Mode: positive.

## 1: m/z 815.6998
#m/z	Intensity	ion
140.074	9
158.022	9
166.163	11
167.031	12
176.070	11	C10H10NO2+
184.073	100
184.111	10	C13H14N+
185.075	17
230.124	10
265.269	9
317.124	8
318.864	12
342.149	9
359.155	9
385.245	9
393.136	9
533.237	9
543.087	9
576.500	9
622.452	9
667.749	10
698.500	8
705.331	11
733.438	9
737.487	9
755.464	10
760.480	14
761.490	10
ID: SM 42:1;O2, C47H95N2O6P, [M+H]+; sphingomyelin by its class-specific fragments. Observed at 451 s.

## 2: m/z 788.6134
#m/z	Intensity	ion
113.096	10	C7H13O+
144.847	8
178.120	8
179.146	12
184.073	100
185.076	18
195.118	11
264.268	10	C18H34N+
277.214	8	C18H29O2+
281.130	11
306.286	9
321.215	11
354.289	10
413.264	11
429.463	9
444.232	9
495.415	9	C27H60O5P+
505.340	8
541.014	8
549.487	9	C35H65O4+
601.479	9
601.516	10
605.551	12	C39H73O4+ (C5H14NO4P lost)
606.545	15	C38H72NO4+ (C6H15O4P lost)
616.500	11	C35H71NO5P+ (C9H16O3 lost)
645.581	8	C42H77O4+ (C2H10NO4P lost)
673.566	8	C43H78O3P+ (CH9NO5 lost)
754.473	10
ID: Fragments are those of a phosphatidylcholine. Mass fits PC 36:1, C44H86NO8P, as [M+H]+. Observed at 479 s.

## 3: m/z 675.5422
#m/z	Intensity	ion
111.115	8	C8H15+
166.933	9
181.931	8
184.073	100
184.131	12	C10H18NO2+
185.081	19
211.044	15
291.167	10
309.237	10
326.276	9
348.217	12
384.348	12	C23H46NO3+
389.161	11
390.998	12
419.250	11
471.676	8
516.600	11
532.346	8
535.461	9
537.489	17
543.499	9
547.357	9
550.967	14
579.176	10
586.302	8
600.358	11
672.313	9
675.533	9	precursor
ID: sphingomyelin; SM 32:1;O2; C37H75N2O6P; [M+H]+. Observed at 483 s.

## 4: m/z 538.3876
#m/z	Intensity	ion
85.101	4
89.061	4
99.118	4	C7H15+
109.103	4
111.115	7	C8H15+
113.140	4
125.138	4
136.959	4
151.147	4
155.009	7	C3H8O5P+
173.020	6	C3H10O6P+
177.121	5
211.076	4
216.063	4	C5H15NO6P+
240.094	4
264.269	6	C18H34N+
282.280	8	C18H36NO+
283.265	5
289.169	4
310.227	4
342.351	6
366.373	26	C24H48NO+ (C3H9O6P lost)
367.379	8
368.380	4
396.347	4
397.368	100	C25H49O3+ (C2H8NO4P lost)
398.374	43
399.372	7
ID: lysophosphatidylethanolamine; LPE 22:0; C27H56NO7P; [M+H]+. Observed at 532 s.

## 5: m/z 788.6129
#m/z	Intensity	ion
89.056	4
89.073	4
111.111	4
117.093	4
119.087	4
124.997	5
126.083	4
164.010	4
177.111	4
184.074	100
185.076	15
366.133	4
395.987	4
444.413	4
523.301	4
549.491	5	C35H65O4+
549.574	4
550.505	4
566.399	4
605.548	11	C39H73O4+ (C5H14NO4P lost)
606.555	4
607.561	4
650.460	4
651.537	6	C43H71O4+ (CH16NO4P lost)
727.573	4
786.423	4
786.563	4
788.613	5	precursor
ID: [M+H]+ of PC 36:1, C44H86NO8P (rule-based lipid annotation). Observed at 543 s.

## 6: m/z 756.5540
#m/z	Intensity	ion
95.083	13
121.100	10	C9H13+
124.999	11	C2H6O4P+
137.095	11	C9H13O+
167.982	11
175.035	12	C3H12O6P+
178.123	12	C11H16NO+
184.073	100
185.925	11
185.992	19
194.120	12
204.090	12
240.178	13
242.194	11
311.117	10
324.194	10
328.229	12
351.251	12	C21H35O4+
422.284	12
485.861	10
575.419	10
608.408	12
612.559	10
617.510	14	C39H69O5+ (C3H10NO3P lost)
660.507	10	C40H71NO4P+ (C2H8O4 lost)
666.510	10
696.490	11	C39H71NO7P+ (C3H8O lost)
754.471	11
ID: Lipid: PC 34:3 (C42H78NO8P, [M+H]+). Observed at 548 s.

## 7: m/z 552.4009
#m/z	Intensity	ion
81.071	13	C6H9+
109.102	12	C8H13+
124.090	12
138.136	12
155.013	23
167.141	12
212.030	14	C5H11NO6P+
215.098	18
239.148	11
247.165	17
264.271	19
269.173	13	C15H25O4+
283.192	11
298.989	11
379.228	16
380.386	11	C25H50NO+ (C3H9O6P lost)
381.042	11
381.387	12
411.383	100	C26H51O3+ (C2H8NO4P lost)
411.450	15
411.499	11
412.384	32
413.380	11
433.198	11
491.360	13
549.401	15
549.442	11
550.627	21
ID: Fragments are those of a lysophosphatidylethanolamine. Mass fits LPE 23:0, C28H58NO7P, as [M+H]+. Observed at 557 s.

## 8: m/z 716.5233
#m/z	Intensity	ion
59.052	5
81.069	5	C6H9+
95.086	12	C7H11+
109.099	8
111.108	5
113.093	7
125.143	5
135.115	9
137.132	8	C10H17+
139.113	5
149.137	6
163.149	5
184.073	80
185.079	10
186.077	5
195.004	7	C5H8O6P+
237.220	10	C16H29O+
265.252	6	C18H33O+
280.266	8
281.267	6
312.838	6
313.281	5
572.477	5	C33H67NO4P+ (C6H8O4 lost)
575.503	100	C37H67O4+ (C2H8NO4P lost)
576.507	44
577.513	12
578.509	6
588.418	5
ID: Ion formula C39H75NO8P+; adduct and structure open. Class: Glycerophospholipids. Observed at 610 s.

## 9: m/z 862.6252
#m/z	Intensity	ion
87.049	5
93.071	5
131.031	5
233.931	6
252.269	11	C17H34N+
259.235	5
264.269	89	C18H34N+
264.309	7
265.271	19
266.279	7
282.279	11	C18H36NO+
305.158	7
502.498	8	C34H64NO+
503.502	7
504.509	8	C34H66NO+
518.523	5
520.509	100	C34H66NO2+
520.590	6
521.513	49
522.516	12
538.531	6
713.496	5
780.546	5
796.550	6
797.549	5
844.611	22
845.615	10
846.621	7
ID: Tentative: Hex2Cer 18:1;O2/16:0 (C46H87NO13, [M+H]+). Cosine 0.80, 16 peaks. Observed at 622 s.

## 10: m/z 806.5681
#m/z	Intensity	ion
114.126	8
124.996	12
133.081	8
137.106	11
146.955	8
158.080	8	C7H12NO3+
184.074	100
184.123	10
186.073	15
188.132	8
253.158	8	C18H21O+
277.230	10
285.006	8
293.090	8
301.218	8	C20H29O2+
320.264	9
507.370	8
509.381	9
548.497	8
569.325	9	C30H50O8P+
623.563	8
668.242	8
736.482	15
737.505	11	C42H74O8P+ (C4H7N lost)
749.483	12
762.462	8
763.522	11	C44H76O8P+ (C2H5N lost)
804.547	8
ID: Fragments are those of a phosphatidylcholine. Mass fits PC 38:6, C46H80NO8P, as [M+H]+. Observed at 711 s.

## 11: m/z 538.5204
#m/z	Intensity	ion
82.062	6
96.077	4
106.086	5	C4H12NO2+
109.098	4
116.077	5
117.902	6
120.990	4
123.118	5	C9H15+
132.987	5
136.019	4
162.049	5
168.170	4
193.204	5
252.267	12	C17H34N+
254.247	6	C16H32NO+
256.263	9	C16H34NO+
264.269	100	C18H34N+
265.271	15
266.273	6
281.295	4
282.280	23	C18H36NO+
283.280	4
285.794	4
299.300	8
448.103	5
501.280	4
520.513	6
521.586	4
ID: [M+H]+ of Cer 18:1;O2/16:0, C34H67NO3 (rule-based lipid annotation). Observed at 749 s.

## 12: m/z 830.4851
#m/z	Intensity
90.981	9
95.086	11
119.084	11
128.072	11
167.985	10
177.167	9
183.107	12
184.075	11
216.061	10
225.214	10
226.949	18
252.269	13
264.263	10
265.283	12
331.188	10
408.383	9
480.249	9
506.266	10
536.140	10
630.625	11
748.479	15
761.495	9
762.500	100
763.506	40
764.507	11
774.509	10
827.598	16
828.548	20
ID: Unassigned. Observed at 752 s.

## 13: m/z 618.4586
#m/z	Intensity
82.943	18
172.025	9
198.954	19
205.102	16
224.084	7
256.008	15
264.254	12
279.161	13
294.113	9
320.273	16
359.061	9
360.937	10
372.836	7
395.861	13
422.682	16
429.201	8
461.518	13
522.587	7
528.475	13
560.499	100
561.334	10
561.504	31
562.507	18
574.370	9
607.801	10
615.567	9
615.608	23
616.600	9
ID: Not annotated. Observed at 753 s.

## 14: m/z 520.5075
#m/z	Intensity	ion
79.050	3
93.068	4
94.071	3
108.091	3
109.100	4	C8H13+
144.834	4
153.102	3
162.047	3
199.173	3
206.974	4
211.204	3
250.249	3
252.268	9	C17H34N+
252.812	4
253.271	3
257.263	3
264.267	100	C18H34N+
264.886	3
265.272	17
266.273	4
267.144	3
282.278	13	C18H36NO+
283.279	5
501.523	3
502.503	6
517.339	3
518.333	3
520.504	4	precursor
ID: Head-group and chain ions give ceramide: Cer 18:1;O2/16:0, C34H67NO3, [M+H-H2O]+. Observed at 754 s.

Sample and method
Species named by the depositors: Homo sapiens
Acquired on: maXis
Preparation in this study: Sputum-derived communities cultured in tubes, sectioned by depth, extracted with solvent; LC-MS/MS on a Bruker maXis.
Treatment: untreated
Material: sputum culture section
Data set: 3D WinCF Tubes
